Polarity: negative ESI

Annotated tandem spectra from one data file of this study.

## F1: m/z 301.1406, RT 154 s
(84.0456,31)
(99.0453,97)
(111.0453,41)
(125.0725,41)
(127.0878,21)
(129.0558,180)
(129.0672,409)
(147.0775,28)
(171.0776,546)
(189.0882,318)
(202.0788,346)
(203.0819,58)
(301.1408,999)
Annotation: Likely formula C13H22N2O6 ([M-H]-, ion C13H21N2O6-). Likely class: Carboxylic acids and derivatives.
Peak assignments: 84.0456 C4H6NO-; 99.0453 C5H7O2-; 111.0453 C6H7O2-; 125.0725 C6H9N2O-; 129.0558 C6H9O3-; 129.0672 C5H9N2O2-; 147.0775 C5H11N2O3-; 171.0776 C7H11N2O3-; 189.0882 C7H13N2O4-; 301.1408 precursor
Candidates for C13H22N2O6 [M-H]-, with the chance of each: CC(=O)NC(CCCN(O)C(=O)C=C(C)CCO)C(=O)O 48%; other 52%

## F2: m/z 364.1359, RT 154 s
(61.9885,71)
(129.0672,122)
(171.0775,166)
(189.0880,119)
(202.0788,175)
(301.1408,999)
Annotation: Level 4: C13H23N3O9 | [M-H]-.
Peak assignments: 129.0672 C5H9N2O2-; 171.0775 C7H11N2O3-; 189.0880 C7H13N2O4-

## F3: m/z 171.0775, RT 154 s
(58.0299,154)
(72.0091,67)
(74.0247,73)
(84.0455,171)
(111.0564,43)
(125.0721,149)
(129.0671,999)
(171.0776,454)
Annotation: Ion formula C7H11N2O3-; adduct and structure open. Likely class: Carboxylic acids and derivatives. May be an in-source fragment.
Peak assignments: 58.0299 C2H4NO-; 72.0091 C2H2NO2- loss of C5H9NO; 74.0247 C2H4NO2- loss of C5H7NO; 84.0455 C4H6NO- loss of C3H5NO2; 111.0564 C5H7N2O- loss of C2H4O2; 125.0721 C6H9N2O- loss of CH2O2; 129.0671 C5H9N2O2- loss of C2H2O; 171.0776 precursor
